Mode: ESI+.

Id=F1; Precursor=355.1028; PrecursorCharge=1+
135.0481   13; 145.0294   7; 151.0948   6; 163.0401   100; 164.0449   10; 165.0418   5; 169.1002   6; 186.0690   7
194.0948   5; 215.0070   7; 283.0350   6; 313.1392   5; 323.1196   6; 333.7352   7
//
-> The ion is C16H19O9+. RT = 1.9 min.
Annotated peaks: 169.1002: C13H13+ (loss of C3H6O9); 163.0401: C9H7O3+ (loss of C7H12O6); 145.0294: C9H5O2+

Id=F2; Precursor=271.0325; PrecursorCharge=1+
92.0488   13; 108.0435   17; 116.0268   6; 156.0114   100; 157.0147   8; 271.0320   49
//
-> sulfamethizole, Cc1nnc(NS(=O)(=O)c2ccc(N)cc2)s1; C9H10N4O2S2, [M+H]+. No standard was run. Class: Benzene and substituted derivatives. RT = 2.2 min.
Structure candidates for C9H10N4O2S2 [M+H]+, most likely first: sulfamethizole, Cc1nnc(NS(=O)(=O)c2ccc(N)cc2)s1: 0.94; none of these: 0.06
Annotated peaks: 271.0320: C9H11N4O2S2+ precursor; 156.0114: C6H6NO2S+ (loss of C3H5N3S); 116.0268: C3H6N3S+ (loss of C6H5NO2S); 108.0435: C6H6NO+ (loss of C3H5N3OS2); 92.0488: C6H6N+ (loss of C3H5N3O2S2)

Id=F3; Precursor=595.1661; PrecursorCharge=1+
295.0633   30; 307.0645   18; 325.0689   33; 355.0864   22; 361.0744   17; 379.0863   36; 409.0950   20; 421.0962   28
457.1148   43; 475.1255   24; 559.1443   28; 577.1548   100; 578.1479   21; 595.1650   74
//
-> The ion is C27H31O15+. RT = 2.4 min.
Annotated peaks: 595.1650: C27H31O15+ precursor; 577.1548: C27H29O14+ (loss of H2O); 559.1443: C27H27O13+ (loss of 2 H2O); 475.1255: C23H23O11+ (loss of C4H8O4); 421.0962: C16H21O13+ (loss of C11H10O2); 409.0950: C15H21O13+ (loss of C12H10O2); 379.0863: C14H19O12+; 361.0744: C14H17O11+; 355.0864: C12H19O12+; 325.0689: C18H13O6+; 307.0645: C11H15O10+

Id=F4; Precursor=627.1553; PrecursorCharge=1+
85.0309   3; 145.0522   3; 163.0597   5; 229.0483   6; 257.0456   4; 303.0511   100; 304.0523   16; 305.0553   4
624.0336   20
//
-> The ion is C27H31O17+. Class: Flavonoids. RT = 2.5 min.
Structure candidates, most likely first: Delphinidin 3,5-diglucoside, OCC1OC(Oc2cc3c(OC4OC(CO)C(O)C(O)C4O)cc(O)cc3[o+]c2-c2cc(O)c(O)c(O)c2)C(O)C(O)C1O as [M]+: 0.17; q-Gal-glu, O=c1c(OC2OC(CO)C(O)C(O)C2O)c(-c2ccc(O)c(O)c2)oc2cc(OC3OC(CO)C(O)C(O)C3O)cc(O)c12 as [M+H]+: 0.08; none of these: 0.75
Annotated peaks: 303.0511: C15H11O7+; 229.0483: C13H9O4+; 163.0597: C6H11O5+

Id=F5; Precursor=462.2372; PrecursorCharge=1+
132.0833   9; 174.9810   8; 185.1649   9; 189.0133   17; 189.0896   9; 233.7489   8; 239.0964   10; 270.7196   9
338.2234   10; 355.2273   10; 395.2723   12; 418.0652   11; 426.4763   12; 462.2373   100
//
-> Ion C25H33N3NaO4+, likely [M+Na]+ of C25H33N3O4; structure open. Class: Cinnamic acids and derivatives. Another ion of the same compound would help confirm this. RT = 2.7 min.
Annotated peaks: 462.2373: C25H33N3NaO4+ precursor; 185.1649: C10H21N2O+

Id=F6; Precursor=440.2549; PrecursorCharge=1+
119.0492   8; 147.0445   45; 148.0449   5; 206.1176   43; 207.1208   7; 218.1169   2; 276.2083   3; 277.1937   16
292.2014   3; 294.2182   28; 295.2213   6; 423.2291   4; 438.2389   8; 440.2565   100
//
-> Ion C25H34N3O4+, likely [M+H]+ of C25H33N3O4; structure open. Class: Cinnamic acids and derivatives. RT = 2.7 min.
Structure candidates for C25H33N3O4 [M+H]+, most likely first: NCCCCN(CCCNC(=O)CCc1ccc(O)cc1)C(=O)C=Cc1ccc(O)cc1 (in silico): 0.13; O=C(C=Cc1ccc(O)cc1)NCCCCNCCCNC(=O)CCc1ccc(O)cc1 (in silico): 0.09; none of these: 0.78
Annotated peaks: 440.2565: C25H34N3O4+ precursor; 423.2291: C25H31N2O4+ (loss of NH3); 294.2182: C16H28N3O2+ (loss of C9H6O2); 292.2014: C16H26N3O2+ (loss of C9H8O2); 276.2083: C16H26N3O+ (loss of C9H8O3); 218.1169: C13H16NO2+; 206.1176: C12H16NO2+; 147.0445: C9H7O2+; 119.0492: C8H7O+

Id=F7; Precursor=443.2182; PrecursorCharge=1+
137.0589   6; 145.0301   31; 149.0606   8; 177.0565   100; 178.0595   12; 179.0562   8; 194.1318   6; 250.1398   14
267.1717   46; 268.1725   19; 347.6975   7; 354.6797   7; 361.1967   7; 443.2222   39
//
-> The ion is C24H31N2O6+. Class: Cinnamic acids and derivatives. RT = 3.3 min.
Annotated peaks: 443.2222: C24H31N2O6+ precursor; 179.0562: C6H11O6+; 177.0565: C10H9O3+; 149.0606: C9H9O2+; 145.0301: C9H5O2+; 137.0589: C8H9O2+

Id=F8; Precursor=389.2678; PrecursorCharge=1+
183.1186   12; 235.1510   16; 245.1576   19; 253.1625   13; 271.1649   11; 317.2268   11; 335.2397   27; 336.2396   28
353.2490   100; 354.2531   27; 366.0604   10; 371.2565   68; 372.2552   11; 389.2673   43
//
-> The ion is C24H37O4+. Class: Steroids and steroid derivatives. RT = 4.2 min.
Structure candidates, most likely first: 3,12-Diketocholanic acid, CC(CCC(=O)O)C1CCC2C3CCC4CC(=O)CCC4(C)C3CC(=O)C12C as [M+H]+: 0.12; 3,7-Diketocholanic acid, CC(CCC(=O)O)C1CCC2C3C(=O)CC4CC(=O)CCC4(C)C3CCC12C as [M+H]+: 0.07; 7-Ketodeoxycholic acid, CC(CCC(=O)O)C1CCC2C3C(=O)CC4CC(O)CCC4(C)C3CC(O)C12C as [M+H-H2O]+: 0.03; none of these: 0.78
Annotated peaks: 389.2673: C24H37O4+ precursor; 371.2565: C24H35O3+ (loss of H2O); 353.2490: C24H33O2+ (loss of 2 H2O); 335.2397: C24H31O+ (loss of 3 H2O); 317.2268: C24H29+ (loss of H8O4); 183.1186: C14H15+

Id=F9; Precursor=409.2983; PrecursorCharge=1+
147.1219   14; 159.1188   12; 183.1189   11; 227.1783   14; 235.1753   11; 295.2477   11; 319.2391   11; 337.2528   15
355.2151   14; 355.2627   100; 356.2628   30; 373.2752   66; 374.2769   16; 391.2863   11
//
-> The ion is C24H41O5+. Class: Steroids and steroid derivatives. RT = 4.4 min.
Structure candidates for C24H40O5 [M+H]+, most likely first: Muricholic acid, CC(CCC(=O)O)C1CCC2C3C(O)C(O)C4CC(O)CCC4(C)C3CCC12C: 0.11; cholic acid, CC(CCC(=O)O)C1CCC2C3C(O)CC4CC(O)CCC4(C)C3CC(O)C12C: 0.03; none of these: 0.86
Annotated peaks: 391.2863: C24H39O4+ (loss of H2O); 373.2752: C24H37O3+ (loss of 2 H2O); 355.2627: C24H35O2+ (loss of 3 H2O); 337.2528: C24H33O+ (loss of H8O4); 319.2391: C24H31+ (loss of H10O5); 183.1189: C14H15+; 159.1188: C12H15+

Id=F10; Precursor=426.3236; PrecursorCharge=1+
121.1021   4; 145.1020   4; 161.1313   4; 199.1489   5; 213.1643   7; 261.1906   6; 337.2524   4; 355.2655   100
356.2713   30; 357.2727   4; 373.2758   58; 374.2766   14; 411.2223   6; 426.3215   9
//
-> [M+NH4]+ of C24H40O5: cholic acid, CC(CCC(=O)O)C1CCC2C3C(O)CC4CC(O)CCC4(C)C3CC(O)C12C, or an isomer much like it. Class: Steroids and steroid derivatives. RT = 4.5 min.
Structure candidates for C24H40O5 [M+NH4]+, most likely first: cholic acid, CC(CCC(=O)O)C1CCC2C3C(O)CC4CC(O)CCC4(C)C3CC(O)C12C: 0.44; Muricholic acid, CC(CCC(=O)O)C1CCC2C3C(O)C(O)C4CC(O)CCC4(C)C3CCC12C: 0.10; CC(CCC(=O)O)C1C(O)CC2C3C(O)CC4CCCCC4(C)C3CC(O)C21C: 0.07; CC(CCC(=O)O)C1CC(O)C2C3CCC4CC(O)CCC4(C)C3C(O)CC12C: 0.05; 1,3,12-Trihydroxycholan-24-oic acid, CC(CCC(=O)O)C1CCC2C3CCC4CC(O)CC(O)C4(C)C3CC(O)C12C: 0.04; none of these: 0.30
Annotated peaks: 426.3215: C24H44NO5+ precursor; 373.2758: C24H37O3+ (loss of 2 H2O + NH3); 355.2655: C24H35O2+ (loss of H9NO3); 337.2524: C24H33O+ (loss of H11NO4); 213.1643: C16H21+; 199.1489: C15H19+; 145.1020: C11H13+; 121.1021: C9H13+

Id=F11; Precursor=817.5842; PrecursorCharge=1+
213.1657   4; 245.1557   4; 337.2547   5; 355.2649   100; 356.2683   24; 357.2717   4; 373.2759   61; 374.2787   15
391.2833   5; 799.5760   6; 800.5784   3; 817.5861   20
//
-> The ion is C48H81O10+. Class: Steroids and steroid derivatives. RT = 4.5 min.
Structure candidates for C24H40O5 [2M+H]+, most likely first: cholic acid, CC(CCC(=O)O)C1CCC2C3C(O)CC4CC(O)CCC4(C)C3CC(O)C12C: 0.30; none of these: 0.70
Annotated peaks: 817.5861: C48H81O10+ precursor; 799.5760: C48H79O9+ (loss of H2O); 391.2833: C24H39O4+; 373.2759: C24H37O3+; 355.2649: C24H35O2+; 245.1557: C16H21O2+; 213.1657: C16H21+

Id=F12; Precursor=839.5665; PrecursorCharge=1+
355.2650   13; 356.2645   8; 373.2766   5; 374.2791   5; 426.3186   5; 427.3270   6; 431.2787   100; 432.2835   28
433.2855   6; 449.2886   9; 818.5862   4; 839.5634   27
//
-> The ion is C48H80NaO10+. Class: Steroids and steroid derivatives. RT = 4.6 min.
Annotated peaks: 839.5634: C48H80NaO10+ precursor; 373.2766: C24H37O3+

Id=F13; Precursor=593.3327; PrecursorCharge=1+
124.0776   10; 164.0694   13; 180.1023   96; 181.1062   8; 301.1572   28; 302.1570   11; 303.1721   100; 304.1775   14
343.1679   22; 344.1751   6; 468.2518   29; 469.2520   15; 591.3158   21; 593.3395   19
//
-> Ion C33H45N4O6+, likely [M+H]+ of C33H44N4O6; structure open. Class: Tetrapyrroles and derivatives. RT = 4.7 min.
Structure candidates for C33H44N4O6 [M+H]+, most likely first: Urobilinogen, CCC1=C(C)C(Cc2[nH]c(Cc3[nH]c(CC4NC(=O)C(C)=C4CC)c(C)c3CCC(=O)O)c(CCC(=O)O)c2C)NC1=O: 0.47; CCC1=C(C)C(Cc2[nH]c(Cc3[nH]c(CC4NC(=O)C(CC)=C4C)c(C)c3CCC(=O)O)c(CCC(=O)O)c2C)NC1=O: 0.14; none of these: 0.39
Annotated peaks: 593.3395: C33H45N4O6+ precursor; 469.2520: C30H33N2O3+ (loss of C3H12N2O3); 344.1751: C22H22N3O+; 180.1023: C10H14NO2+; 124.0776: C7H10NO+

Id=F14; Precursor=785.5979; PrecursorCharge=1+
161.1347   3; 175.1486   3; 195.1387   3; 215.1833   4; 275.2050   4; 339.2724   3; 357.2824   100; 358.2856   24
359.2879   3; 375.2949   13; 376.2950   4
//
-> The ion is C48H81O8+. Class: Steroids and steroid derivatives. RT = 5.2 min.
Structure candidates for C24H40O4 [2M+H]+, most likely first: ChenoDeoxyCholic acid, CC(CCC(=O)O)C1CCC2C3C(O)CC4CC(O)CCC4(C)C3CCC12C: 0.30; Hyodeoxycholic acid, CC(CCC(=O)O)C1CCC2C3CC(O)C4CC(O)CCC4(C)C3CCC12C: 0.06; none of these: 0.64
Annotated peaks: 357.2824: C24H37O2+

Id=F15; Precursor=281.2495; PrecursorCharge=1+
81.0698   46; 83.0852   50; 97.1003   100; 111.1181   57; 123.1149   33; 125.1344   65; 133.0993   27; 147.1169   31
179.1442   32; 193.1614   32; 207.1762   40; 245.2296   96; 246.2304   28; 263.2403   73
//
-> The ion is C18H33O2+. Class: Fatty Acyls. RT = 6.0 min.
Annotated peaks: 207.1762: C14H23O+ (loss of C4H10O); 179.1442: C12H19O+ (loss of C6H14O); 147.1169: C11H15+ (loss of C7H18O2); 133.0993: C10H13+ (loss of C8H20O2); 125.1344: C9H17+ (loss of C9H16O2); 111.1181: C8H15+ (loss of C10H18O2); 97.1003: C7H13+ (loss of C11H20O2); 83.0852: C6H11+ (loss of C12H22O2); 81.0698: C6H9+

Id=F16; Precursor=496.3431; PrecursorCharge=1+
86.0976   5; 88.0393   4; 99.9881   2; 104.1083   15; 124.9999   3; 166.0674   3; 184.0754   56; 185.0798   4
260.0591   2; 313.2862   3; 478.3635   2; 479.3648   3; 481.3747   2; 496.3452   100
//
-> The ion is C24H51NO7P+. Class: Glycerophospholipids. RT = 6.1 min.
Annotated peaks: 496.3452: C24H51NO7P+ precursor; 313.2862: C23H37+ (loss of CH14NO7P); 124.9999: C2H6O4P+; 104.1083: C5H14NO+; 88.0393: C3H6NO2+; 86.0976: C5H12N+

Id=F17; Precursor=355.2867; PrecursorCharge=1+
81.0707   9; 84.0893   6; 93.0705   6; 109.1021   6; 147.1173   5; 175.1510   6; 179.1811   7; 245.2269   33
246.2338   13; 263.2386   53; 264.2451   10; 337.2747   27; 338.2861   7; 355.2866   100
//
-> Lipid MG 18:2 (C21H38O4, [M+H]+); chains and positions are not fixed. RT = 6.7 min.
Annotated peaks: 355.2866: C21H39O4+ precursor; 337.2747: C21H37O3+ (loss of H2O); 263.2386: C18H31O+ (loss of C3H8O3); 245.2269: C18H29+ (loss of C3H10O4); 179.1811: C13H23+ (loss of C8H16O4); 147.1173: C11H15+; 109.1021: C8H13+; 93.0705: C7H9+; 81.0707: C6H9+

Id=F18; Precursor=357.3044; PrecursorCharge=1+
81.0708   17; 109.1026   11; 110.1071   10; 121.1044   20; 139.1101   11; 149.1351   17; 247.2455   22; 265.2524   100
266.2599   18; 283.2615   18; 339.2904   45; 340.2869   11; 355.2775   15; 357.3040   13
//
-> Ion C21H41O4+, likely [M+H]+ of C21H40O4; structure open. Class: Glycerolipids. RT = 7.1 min.
Annotated peaks: 357.3040: C21H41O4+ precursor; 339.2904: C21H39O3+ (loss of H2O); 283.2615: C18H35O2+ (loss of C3H6O2); 265.2524: C18H33O+ (loss of C3H8O3); 139.1101: C9H15O+; 109.1026: C8H13+; 81.0708: C6H9+

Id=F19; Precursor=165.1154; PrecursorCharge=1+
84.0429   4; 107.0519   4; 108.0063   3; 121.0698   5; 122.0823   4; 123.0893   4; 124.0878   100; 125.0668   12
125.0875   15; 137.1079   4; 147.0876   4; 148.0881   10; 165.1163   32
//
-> The ion is C8H13N4+. RT = 8.8 min.
Annotated peaks: 148.0881: C8H10N3+ (loss of NH3); 124.0878: C6H10N3+ (loss of C2H3N)

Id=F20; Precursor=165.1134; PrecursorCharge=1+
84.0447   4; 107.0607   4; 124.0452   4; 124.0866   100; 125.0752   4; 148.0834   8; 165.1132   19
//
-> The ion is C8H13N4+. RT = 9.9 min.
Annotated peaks: 165.1132: C8H13N4+ precursor; 124.0866: C6H10N3+ (loss of C2H3N); 107.0607: C6H7N2+ (loss of C2H6N2)

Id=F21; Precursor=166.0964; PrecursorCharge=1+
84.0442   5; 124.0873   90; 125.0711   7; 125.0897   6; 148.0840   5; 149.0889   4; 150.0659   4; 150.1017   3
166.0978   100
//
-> Ion C8H12N3O+, likely [M+H]+ of C8H11N3O; structure open. Class: Organonitrogen compounds. RT = 10.4 min.
Structure candidates for C8H11N3O [M+H]+, most likely first: N-(4,6-dimethylpyrimidin-2-yl)acetamide, CC(=O)Nc1nc(C)cc(C)n1: 0.05; N-(2,5-dimethylpyrimidin-4-yl)acetamide, CC(=O)Nc1nc(C)ncc1C (in silico): 0.05; none of these: 0.90
Annotated peaks: 166.0978: C8H12N3O+ precursor; 150.0659: C7H8N3O+ (loss of CH4); 125.0711: C6H9N2O+ (loss of C2H3N); 124.0873: C6H10N3+ (loss of C2H2O); 84.0442: C4H6NO+ (loss of C4H6N2)

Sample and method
Source: Homo sapiens
Mass spectrometer: impact
Study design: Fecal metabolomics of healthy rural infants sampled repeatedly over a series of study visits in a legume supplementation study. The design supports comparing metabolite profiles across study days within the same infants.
Run details: clinical group: healthy; material: feces; extract: ethanol-water (9:1); time: day 12; method: C18 reverse phase, ESI positive, Maxis Impact HD
Data set: Malawi Legume Study
Accession: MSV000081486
